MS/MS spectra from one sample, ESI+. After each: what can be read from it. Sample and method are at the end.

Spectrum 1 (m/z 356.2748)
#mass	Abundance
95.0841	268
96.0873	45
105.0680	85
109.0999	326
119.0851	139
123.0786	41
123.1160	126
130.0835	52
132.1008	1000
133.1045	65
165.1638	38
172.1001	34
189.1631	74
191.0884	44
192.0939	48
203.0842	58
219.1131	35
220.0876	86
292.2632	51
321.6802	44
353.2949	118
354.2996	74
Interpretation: Ion C20H38NO4+, likely [M+H]+ of C20H37NO4; structure open. Likely class: Carboxylic acids and derivatives. Confidence 0.92. tR 617 s.
Peak assignments: 95.0841 C7H11+; 105.0680 C8H9+; 109.0999 C8H13+; 119.0851 C9H11+; 123.0786 C8H11O+; 123.1160 C9H15+; 132.1008 C6H14NO2+; 189.1631 C14H21+; 292.2632 C19H34NO+ (loss of CH2O2 + H2O)

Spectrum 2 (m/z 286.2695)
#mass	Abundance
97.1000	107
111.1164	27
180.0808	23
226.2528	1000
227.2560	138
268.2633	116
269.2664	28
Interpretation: Ion C17H36NO2+, likely [M+H]+ of C17H35NO2; structure open. Confidence 0.99. tR 670 s.
Peak assignments: 97.1000 C7H13+; 226.2528 C15H32N+ (loss of C2H4O2); 268.2633 C17H34NO+ (loss of H2O)

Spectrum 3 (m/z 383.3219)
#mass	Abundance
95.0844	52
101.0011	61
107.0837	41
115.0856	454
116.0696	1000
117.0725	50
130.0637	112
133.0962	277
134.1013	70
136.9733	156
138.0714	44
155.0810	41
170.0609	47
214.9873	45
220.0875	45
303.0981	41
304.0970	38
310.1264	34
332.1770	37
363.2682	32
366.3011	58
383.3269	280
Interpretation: Ion C22H43N2O3+, likely [M+H]+ of C22H42N2O3; structure open. Likely class: Carboxylic acids and derivatives. Confidence 0.94. tR 595 s.
Peak assignments: 95.0844 C7H11+; 107.0837 C8H11+; 115.0856 C5H11N2O+; 116.0696 C5H10NO2+; 130.0637 C9H8N+; 155.0810 C7H11N2O2+; 366.3011 C22H40NO3+ (loss of NH3); 383.3269 C22H43N2O3+ precursor

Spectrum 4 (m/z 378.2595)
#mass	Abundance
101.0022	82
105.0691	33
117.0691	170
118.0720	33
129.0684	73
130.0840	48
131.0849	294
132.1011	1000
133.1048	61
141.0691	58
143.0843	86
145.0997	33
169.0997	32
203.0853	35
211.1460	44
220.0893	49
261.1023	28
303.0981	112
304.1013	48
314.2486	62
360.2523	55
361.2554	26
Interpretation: Ion C22H36NO4+, likely [M+H]+ of C22H35NO4; structure open. Likely class: Carboxylic acids and derivatives. Confidence 0.97. tR 582 s.
Peak assignments: 117.0691 C9H9+; 129.0684 C10H9+; 130.0840 C6H12NO2+; 131.0849 C10H11+; 132.1011 C6H14NO2+; 141.0691 C11H9+; 143.0843 C11H11+; 314.2486 C21H32NO+ (loss of CH2O2 + H2O); 360.2523 C22H34NO3+ (loss of H2O)

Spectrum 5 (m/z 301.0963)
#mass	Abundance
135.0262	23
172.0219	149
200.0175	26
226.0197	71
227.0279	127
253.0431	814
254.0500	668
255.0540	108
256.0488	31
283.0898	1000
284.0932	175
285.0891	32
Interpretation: Ion C16H17N2O2S+, likely [M+H]+ of C16H16N2O2S; structure open. Confidence 0.95. tR 518 s.
Peak assignments: 172.0219 C10H6NS+; 227.0279 C12H7N2OS+ (loss of C4H10O); 253.0431 C14H9N2OS+ (loss of C2H8O); 283.0898 C16H15N2OS+ (loss of H2O)

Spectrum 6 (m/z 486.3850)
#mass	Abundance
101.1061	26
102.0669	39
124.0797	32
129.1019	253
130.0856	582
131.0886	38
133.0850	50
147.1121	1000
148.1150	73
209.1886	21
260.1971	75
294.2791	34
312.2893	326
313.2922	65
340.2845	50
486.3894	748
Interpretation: Ion C26H52N3O5+, likely [M+H]+ of C26H51N3O5; structure open. Likely class: Polypeptides. Confidence 1.00. tR 528 s.
Peak assignments: 129.1019 C6H13N2O+; 130.0856 C6H12NO2+; 147.1121 C6H15N2O2+; 312.2893 C19H38NO2+; 340.2845 C20H38NO3+; 486.3894 C26H52N3O5+ precursor
Structure candidates for C26H51N3O5 [M+H]+, most likely first: 9% CCCCCCCCCCCC(O)CC(=O)NC(C(=O)NC(CCCCN)C(=O)O)C(C)CC (in silico); 4% CCCCCCCCCCCC(O)CC(=O)NC(CC(C)C)C(=O)NC(CCCCN)C(=O)O (in silico); 87% not listed

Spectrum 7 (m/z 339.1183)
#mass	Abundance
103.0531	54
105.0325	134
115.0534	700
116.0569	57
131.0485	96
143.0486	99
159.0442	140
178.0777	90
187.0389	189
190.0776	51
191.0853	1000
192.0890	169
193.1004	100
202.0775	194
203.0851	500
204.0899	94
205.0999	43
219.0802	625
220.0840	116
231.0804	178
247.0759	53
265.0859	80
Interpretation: Ion C20H19O5+, likely [M+H]+ of C20H18O5; structure open. Confidence 0.93. tR 566 s.
Peak assignments: 103.0531 C8H7+; 105.0325 C7H5O+; 115.0534 C9H7+; 131.0485 C9H7O+; 143.0486 C10H7O+; 159.0442 C10H7O2+; 187.0389 C11H7O3+; 191.0853 C15H11+; 193.1004 C15H13+; 203.0851 C16H11+; 205.0999 C16H13+; 219.0802 C16H11O+; 231.0804 C17H11O+; 247.0759 C17H11O2+ (loss of C3H8O3); 265.0859 C17H13O3+ (loss of C3H6O2)

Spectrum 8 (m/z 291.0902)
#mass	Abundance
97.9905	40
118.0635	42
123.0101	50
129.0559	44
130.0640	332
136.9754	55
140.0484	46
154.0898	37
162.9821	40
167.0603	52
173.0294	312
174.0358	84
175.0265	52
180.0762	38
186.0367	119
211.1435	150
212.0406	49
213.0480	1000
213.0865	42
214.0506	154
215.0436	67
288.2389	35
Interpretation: Ion C18H15N2S+, likely [M+H]+ of C18H14N2S; structure open. Confidence 0.94. tR 561 s.
Peak assignments: 118.0635 C8H8N+; 130.0640 C9H8N+; 140.0484 C10H6N+; 167.0603 C11H7N2+; 186.0367 C11H8NS+; 213.0480 C12H9N2S+ (loss of C6H6)
Structure candidates for C18H14N2S [M+H]+, most likely first: 44% 2-benzyl-4-(1H-indol-3-yl)-1,3-thiazole, c1ccc(Cc2nc(-c3c[nH]c4ccccc34)cs2)cc1; 56% not listed

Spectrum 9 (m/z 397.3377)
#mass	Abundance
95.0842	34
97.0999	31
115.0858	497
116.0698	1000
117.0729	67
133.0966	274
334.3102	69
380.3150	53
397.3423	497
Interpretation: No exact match. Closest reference: FA 20:1 amide of ornithine ([M+H]+ 425.3738), shifted by -28.0313 (-C2H4). Ion C23H45N2O3+, neutral C23H44N2O3. Most simply C2H4 fewer (chain two carbons shorter), position undetermined. tR 619 s.
Peak assignments: 95.0842 C7H11+; 97.0999 C7H13+; 115.0858 C5H11N2O+; 116.0698 C5H10NO2+; 334.3102 C22H40NO+ (loss of CH5NO2); 380.3150 C23H42NO3+ (loss of NH3); 397.3423 C23H45N2O3+ precursor

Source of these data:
Species: Photorhabdus or Xenorhabdus
MS platform: impact
Preparation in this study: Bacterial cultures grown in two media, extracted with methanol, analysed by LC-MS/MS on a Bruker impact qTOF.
Material: bacterial culture extract
Extract: methanol
Method: Bruker impact qTOF LC-MS/MS
Project: PhotoXeno Thai screen
Tags: Thailand, Bacteria, Xenorhabdus, Photorhabdus
Accession: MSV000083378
